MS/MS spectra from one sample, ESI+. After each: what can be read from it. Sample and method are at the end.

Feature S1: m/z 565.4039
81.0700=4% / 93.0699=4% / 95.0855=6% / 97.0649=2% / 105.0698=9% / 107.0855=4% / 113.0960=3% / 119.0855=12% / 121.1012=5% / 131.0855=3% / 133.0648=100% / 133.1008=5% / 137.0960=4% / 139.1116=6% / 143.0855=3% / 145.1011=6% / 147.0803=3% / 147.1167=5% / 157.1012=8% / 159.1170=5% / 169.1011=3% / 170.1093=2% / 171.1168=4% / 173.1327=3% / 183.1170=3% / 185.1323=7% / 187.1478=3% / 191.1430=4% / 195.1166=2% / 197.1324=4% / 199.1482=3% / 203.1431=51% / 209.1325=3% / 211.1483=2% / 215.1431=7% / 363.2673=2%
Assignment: Canthaxanthin (Euglenanone), C40H52O2, [M+H]+, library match (level 2). SMILES CC(C=CC=C(C)C=CC1=C(C)C(=O)CCC1(C)C)=CC=CC=C(C)C=CC=C(C)C=CC1=C(C)C(=O)CCC1(C)C Stereochemistry is not determined. (Lipids and lipid-like molecules > Prenol lipids). Observed at 10.0 min.
Annotated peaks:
  215.1431 C15H19O+
  211.1483 C16H19+
  209.1325 C16H17+
  203.1431 C14H19O+
  199.1482 C15H19+
  197.1324 C15H17+
  195.1166 C15H15+
  191.1430 C13H19O+
  187.1478 C14H19+
  185.1323 C14H17+
  183.1170 C14H15+
  173.1327 C13H17+
  171.1168 C13H15+
  169.1011 C13H13+
  159.1170 C12H15+
  157.1012 C12H13+
  147.1167 C11H15+
  147.0803 C10H11O+
  145.1011 C11H13+
  143.0855 C11H11+
  139.1116 C9H15O+
  137.0960 C9H13O+
  133.1008 C10H13+
  133.0648 C9H9O+
  131.0855 C10H11+
  121.1012 C9H13+
  119.0855 C9H11+
  113.0960 C7H13O+
  107.0855 C8H11+
  105.0698 C8H9+
  97.0649 C6H9O+
  95.0855 C7H11+
  93.0699 C7H9+
  81.0700 C6H9+

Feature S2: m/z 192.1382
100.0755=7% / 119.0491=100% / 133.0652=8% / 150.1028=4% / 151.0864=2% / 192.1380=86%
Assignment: Composition C12H18NO+; not identified further. Likely class: Benzene and substituted derivatives. Observed at 10.0 min.
Annotated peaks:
  192.1380 C12H18NO+ precursor
  133.0652 C9H9O+ loss of C3H9N
  119.0491 C8H7O+ loss of C4H11N
  100.0755 C5H10NO+ loss of C7H8

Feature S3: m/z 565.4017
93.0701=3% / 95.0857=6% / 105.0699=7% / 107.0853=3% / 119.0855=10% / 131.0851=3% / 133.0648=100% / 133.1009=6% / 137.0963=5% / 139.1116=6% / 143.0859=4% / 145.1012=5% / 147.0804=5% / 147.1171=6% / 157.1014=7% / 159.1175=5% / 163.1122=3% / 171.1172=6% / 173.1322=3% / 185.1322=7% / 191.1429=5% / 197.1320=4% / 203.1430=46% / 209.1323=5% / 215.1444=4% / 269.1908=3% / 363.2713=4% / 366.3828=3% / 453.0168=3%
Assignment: [M+H]+ of Canthaxanthin (Euglenanone) (C40H52O2); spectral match. CC(C=CC=C(C)C=CC1=C(C)C(=O)CCC1(C)C)=CC=CC=C(C)C=CC=C(C)C=CC1=C(C)C(=O)CCC1(C)C. Belongs to Lipids and lipid-like molecules > Prenol lipids. Observed at 10.1 min.
Annotated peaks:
  209.1323 C16H17+
  203.1430 C14H19O+
  197.1320 C15H17+
  191.1429 C13H19O+
  185.1322 C14H17+
  173.1322 C13H17+
  171.1172 C13H15+
  163.1122 C11H15O+
  159.1175 C12H15+
  157.1014 C12H13+
  147.1171 C11H15+
  147.0804 C10H11O+
  145.1012 C11H13+
  143.0859 C11H11+
  139.1116 C9H15O+
  137.0963 C9H13O+
  133.1009 C10H13+
  133.0648 C9H9O+
  131.0851 C10H11+
  119.0855 C9H11+
  107.0853 C8H11+
  105.0699 C8H9+
  95.0857 C7H11+
  93.0701 C7H9+

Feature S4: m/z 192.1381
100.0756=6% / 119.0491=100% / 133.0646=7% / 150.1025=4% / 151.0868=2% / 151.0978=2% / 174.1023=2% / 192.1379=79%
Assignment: Composition C12H18NO+; not identified further. Likely class: Benzene and substituted derivatives. Observed at 10.1 min.
Annotated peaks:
  192.1379 C12H18NO+ precursor
  133.0646 C9H9O+ loss of C3H9N
  119.0491 C8H7O+ loss of C4H11N
  100.0756 C5H10NO+ loss of C7H8

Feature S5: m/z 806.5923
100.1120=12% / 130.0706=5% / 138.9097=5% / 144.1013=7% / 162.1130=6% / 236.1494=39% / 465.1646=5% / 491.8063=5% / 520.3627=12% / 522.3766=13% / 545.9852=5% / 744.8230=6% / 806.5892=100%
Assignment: Lipid: DGTS 40:9 (C50H79NO7, [M+H]+). Observed at 10.2 min.
Annotated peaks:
  806.5892 C50H80NO7+ precursor
  522.3766 C30H52NO6+
  520.3627 C30H50NO6+
  236.1494 C10H22NO5+
  162.1130 C7H16NO3+
  144.1013 C7H14NO2+
  100.1120 C6H14N+

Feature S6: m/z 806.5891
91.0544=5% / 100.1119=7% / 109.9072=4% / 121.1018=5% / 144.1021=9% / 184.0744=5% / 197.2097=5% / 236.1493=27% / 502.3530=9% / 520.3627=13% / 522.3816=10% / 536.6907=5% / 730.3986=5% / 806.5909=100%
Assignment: Fragments are those of a DGTS or DGTA betaine lipid. Mass fits DGTS 40:9, C50H79NO7, as [M+H]+. Observed at 10.2 min.
Annotated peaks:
  806.5909 C50H80NO7+ precursor
  522.3816 C30H52NO6+
  520.3627 C30H50NO6+
  502.3530 C30H48NO5+
  236.1493 C10H22NO5+
  144.1021 C7H14NO2+
  121.1018 C9H13+
  100.1119 C6H14N+
  91.0544 C7H7+

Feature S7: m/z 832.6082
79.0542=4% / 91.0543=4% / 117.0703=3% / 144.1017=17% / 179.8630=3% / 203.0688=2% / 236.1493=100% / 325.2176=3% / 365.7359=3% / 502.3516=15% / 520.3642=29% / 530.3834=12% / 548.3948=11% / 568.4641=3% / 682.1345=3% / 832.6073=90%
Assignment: Lipid: DGTS 42:10 (C52H81NO7, [M+H]+). Only the total of carbons and double bonds is known. Observed at 10.2 min.
Annotated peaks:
  832.6073 C52H82NO7+ precursor
  548.3948 C32H54NO6+
  530.3834 C32H52NO5+
  520.3642 C30H50NO6+
  502.3516 C30H48NO5+
  236.1493 C10H22NO5+
  144.1017 C7H14NO2+
  91.0543 C7H7+

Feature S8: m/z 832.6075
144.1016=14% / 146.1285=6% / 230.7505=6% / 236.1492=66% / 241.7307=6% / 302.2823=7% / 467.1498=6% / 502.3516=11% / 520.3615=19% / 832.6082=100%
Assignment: Level 3: DGTS 42:10 | C52H81NO7 | [M+H]+. Observed at 10.3 min.
Annotated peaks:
  832.6082 C52H82NO7+ precursor
  520.3615 C30H50NO6+
  502.3516 C30H48NO5+
  302.2823 C21H36N+
  236.1492 C10H22NO5+
  144.1016 C7H14NO2+

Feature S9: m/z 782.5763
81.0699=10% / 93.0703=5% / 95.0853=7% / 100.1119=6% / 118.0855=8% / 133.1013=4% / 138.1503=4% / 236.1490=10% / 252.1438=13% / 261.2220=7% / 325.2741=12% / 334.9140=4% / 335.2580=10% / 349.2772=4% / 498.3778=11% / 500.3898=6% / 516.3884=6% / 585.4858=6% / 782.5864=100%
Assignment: The ion is best explained as C44H80NO10+. Observed at 10.5 min.
Annotated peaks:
  782.5864 C44H80NO10+ precursor
  585.4858 C38H65O4+ loss of C6H15NO6
  516.3884 C28H54NO7+
  498.3778 C28H52NO6+
  349.2772 C25H35N+•
  335.2580 C21H35O3+
  325.2741 C20H37O3+
  261.2220 C18H29O+
  252.1438 C10H22NO6+
  236.1490 C10H22NO5+
  133.1013 C10H13+
  118.0855 C5H12NO2+
  100.1119 C6H14N+
  95.0853 C7H11+
  93.0703 C7H9+
  81.0699 C6H9+

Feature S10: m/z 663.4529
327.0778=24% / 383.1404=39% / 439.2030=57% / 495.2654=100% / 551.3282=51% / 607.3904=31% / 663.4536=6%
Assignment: C42H63O4P, seen as [M+H]+. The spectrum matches Tris(2,4-di-tert-butylphenyl)phosphate, CC(C)(C)c1ccc(OP(=O)(Oc2ccc(C(C)(C)C)cc2C(C)(C)C)Oc2ccc(C(C)(C)C)cc2C(C)(C)C)c(C(C)(C)C)c1 (MSI level 2). Belongs to Organic acids and derivatives > Organic phosphoric acids and derivatives. Observed at 11.9 min.
Annotated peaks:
  663.4536 C42H64O4P+ precursor
  607.3904 C38H56O4P+ loss of C4H8
  551.3282 C34H48O4P+ loss of C8H16
  495.2654 C30H40O4P+ loss of C12H24
  439.2030 C26H32O4P+
  383.1404 C22H24O4P+

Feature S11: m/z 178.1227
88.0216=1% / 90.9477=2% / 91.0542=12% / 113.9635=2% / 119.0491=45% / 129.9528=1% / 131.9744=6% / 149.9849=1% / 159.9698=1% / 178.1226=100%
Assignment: Composition C11H16NO+; not identified further. Observed at 14.7 min.
Annotated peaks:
  178.1226 C11H16NO+ precursor
  119.0491 C8H7O+ loss of C3H9N
  91.0542 C7H7+ loss of C4H9NO
Candidates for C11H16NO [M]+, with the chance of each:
  [(E)-2-(4-hydroxyphenyl)ethenyl]-trimethylazanium, C[N+](C)(C)C=Cc1ccc(O)cc1, p=0.12
  trimethyl(phenacyl)azanium, C[N+](C)(C)CC(=O)c1ccccc1, p=0.10
  trimethyl-(4-methylbenzoyl)azanium, Cc1ccc(C(=O)[N+](C)(C)C)cc1, p=0.06
  (2-formylphenyl)methyl-trimethylazanium, C[N+](C)(C)Cc1ccccc1C=O, p=0.05
  other, p=0.67

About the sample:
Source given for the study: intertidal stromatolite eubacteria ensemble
Instrument: Q Exactive
Study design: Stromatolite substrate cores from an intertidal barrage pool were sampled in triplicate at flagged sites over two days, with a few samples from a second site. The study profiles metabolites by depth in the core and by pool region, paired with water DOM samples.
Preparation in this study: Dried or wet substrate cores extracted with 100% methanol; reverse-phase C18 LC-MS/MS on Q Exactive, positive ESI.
Sample metadata: time: day 1; material: stromatolite substrate core; method: C18 reverse phase, positive ESI, Q Exactive; core depth: top; setting: Middle of pool; extract: methanol (100%)
Title: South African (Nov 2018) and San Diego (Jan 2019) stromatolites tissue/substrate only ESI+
